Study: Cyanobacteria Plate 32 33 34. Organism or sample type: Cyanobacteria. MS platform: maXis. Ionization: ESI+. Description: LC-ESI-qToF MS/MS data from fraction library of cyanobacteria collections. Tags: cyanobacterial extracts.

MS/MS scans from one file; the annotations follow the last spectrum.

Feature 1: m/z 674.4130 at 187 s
strong (>30%): 674.4133 [precursor]
medium (5-30%): 120.0811 [C8H10N+] 130.0860 [C6H12NO2+] 228.1601 [C12H22NO3+] 313.2470 341.2419 398.2676 [C25H36NO3+] 545.3315 [C29H45N4O6+]
weak (<5%): 131.0893 132.1007 175.1478 [C13H19+] 177.1010 182.1545 [C11H20NO+] 188.0542 210.1473 227.1730 229.1623 239.1744 [C13H23N2O2+] 245.1879 [C15H23N3+•] 259.1387 [C10H19N4O4+] 277.1513 [C10H21N4O5+] 285.1786 314.2533 349.2279 [C23H29N2O+] 370.2736 [C24H36NO2+] 379.2388 [C24H31N2O2+] 393.2553 [C25H33N2O2+] 393.7534 398.3265 399.2671 414.2255 432.2422 [C18H34N5O7+] 517.3338 518.3450 546.3367 672.2724
Feature 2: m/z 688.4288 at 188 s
strong (>30%): 100.1122 [C6H14N+] 688.4290 [precursor]
medium (5-30%): 130.0860 [C6H12NO2+] 146.1176 [C7H16NO2+] 327.2641 [C18H35N2O3+] 355.2584 [C19H35N2O4+] 412.2808 [C21H38N3O5+] 531.3551 559.3490 560.3518
weak (<5%): 101.1170 120.0802 144.0989 182.1541 [C11H20NO+] 205.0786 210.1510 241.1919 242.1733 243.1792 267.1771 277.1545 285.1262 328.2681 328.3033 356.2600 384.2895 388.2595 [C22H34N3O3+] 393.2542 [C25H33N2O2+] 400.2584 [C23H34N3O3+] 401.2704 411.2996 412.3262 [C21H42N5O3+] 413.2837 414.2884 532.3514 561.3489
Feature 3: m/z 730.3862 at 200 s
strong (>30%): 165.0904 [C10H13O2+] 209.1279 [C11H17N2O2+] 227.1383 [C11H19N2O3+] 234.1487 [C14H20NO2+] 262.1425 649.3577 [C36H49N4O7+] 650.3649 671.3428 [C35H51N4O7S+] 713.3566 [C37H53N4O8S+] 714.3601
medium (5-30%): 109.1013 [C8H13+] 120.0470 [C4H10NOS+] 134.0973 [C9H12N+] 135.1181 137.0976 166.0933 167.1151 183.1009 [C10H15O3+] 191.1184 [C11H15N2O+] 210.1303 228.1400 235.1511 248.1280 [C14H18NO3+] 249.1296 252.1616 [C11H26NO3S+] 263.1448 280.1521 291.1340 [C15H19N2O4+] 391.2216 423.2271 424.2308 441.2382 460.2798 488.2724 651.3647 715.3585
Feature 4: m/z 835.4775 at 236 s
strong (>30%): 835.4781 [precursor]
weak (<5%): 266.1451 517.3229 549.2863 550.2809 581.3144 582.3161 583.3163 680.3860 817.4657 [C43H66N6NaO6S+] 818.4717 [C43H67N6NaO6S+•]
Feature 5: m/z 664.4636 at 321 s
strong (>30%): 664.4626 [precursor]
medium (5-30%): 121.0642 [C8H9O+] 133.0860 [C6H13O3+] 147.0795 [C10H11O+] 149.0980 177.1137 [C11H15NO+•] 233.1896 [C16H25O+] 277.2156 [C18H29O2+] 647.4349 [C34H63O11+] 648.4342 [C33H62NO11+]
weak (<5%): 119.0487 [C8H7O+] 131.0702 [C6H11O3+] 135.0803 [C9H11O+] 150.1004 165.0920 [C10H13O2+] 175.0959 [C8H15O4+] 221.1420 [C13H19NO2+•] 234.1909 259.2064 [C18H27O+] 278.2189 321.2442 353.2213 [C19H31NO5+•] 358.2162 [C25H28NO+] 358.2946 [C20H40NO4+] 371.1596 535.3093 [C26H47O11+] 649.4391
Feature 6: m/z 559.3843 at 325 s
strong (>30%): 133.0853 [C6H13O3+] 177.1121 [C8H17O4+] 233.1888 [C16H25O+] 277.2144 [C18H29O2+] 447.2570 [C22H39O9+] 559.3834 [precursor]
medium (5-30%): 104.9932 119.0491 [C8H7O+] 119.0841 121.0651 [C8H9O+] 134.0894 147.0802 [C10H11O+] 149.0954 [C10H13O+] 149.1321 [C11H17+] 163.1127 [C11H15O+] 165.0907 [C10H13O2+] 167.1049 178.1157 209.1164 [C12H17O3+] 211.1326 [C12H19O3+] 221.1371 [C10H21O5+] 234.1921 235.1318 [C14H19O3+] 253.1429 [C14H21O4+] 255.1598 [C14H23O4+] 259.2050 [C18H27O+] 265.1679 278.2190 303.1526 321.2417 [C20H33O3+] 322.2461 359.2043 [C18H31O7+] 365.2668 [C22H37O4+] 403.2240 448.2594 471.3326 [C26H47O7+]
Feature 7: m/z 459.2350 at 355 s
strong (>30%): 339.1915 [C20H28NaO3+] 399.2136 [C22H32NaO5+] 400.2150
medium (5-30%): 175.1438 299.2000 311.1982 [C19H28NaO2+] 317.2122 [C20H29O3+] 340.1946 371.2211 401.2218 459.2334 [precursor]
weak (<5%): 119.0857 121.1043 147.1108 173.0921 321.1899 397.2183
Feature 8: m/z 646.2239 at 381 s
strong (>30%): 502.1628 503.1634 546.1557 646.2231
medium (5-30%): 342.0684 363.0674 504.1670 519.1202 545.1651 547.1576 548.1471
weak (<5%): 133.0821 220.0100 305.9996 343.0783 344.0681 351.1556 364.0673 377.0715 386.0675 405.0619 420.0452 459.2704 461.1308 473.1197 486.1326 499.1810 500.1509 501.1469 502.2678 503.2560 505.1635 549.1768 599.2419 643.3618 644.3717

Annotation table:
1 (674.4130): Ion C35H56N5O8+, likely [M+H]+ of C35H55N5O8; structure open.
2 (688.4288): Ion C36H58N5O8+, likely [M+H]+ of C36H57N5O8; structure open.
3 (730.3862): Ion C37H56N5O8S+, likely [M+NH4]+ of C37H52N4O8S; structure open.
4 (835.4775): Ion C43H68N6NaO7S+, likely [M+Na]+ of C43H68N6O7S; structure open. Another ion of the same compound would help confirm this.
5 (664.4636): The ion is C34H66NO11+.
6 (559.3843): Ion C30H55O9+, likely [M+H]+ of C30H54O9; structure open.
Candidates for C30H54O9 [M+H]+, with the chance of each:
  Anapoe-X-114, CC(C)(C)CC(C)(C)c1ccc(OCCOCCOCCOCCOCCOCCOCCOCCO)cc1 0.46
  not listed 0.54
7 (459.2350): Ion C24H36NaO7+, likely [M+Na]+ of C24H36O7; structure open. Class: Prenol lipids.
8 (646.2239): Unassigned.
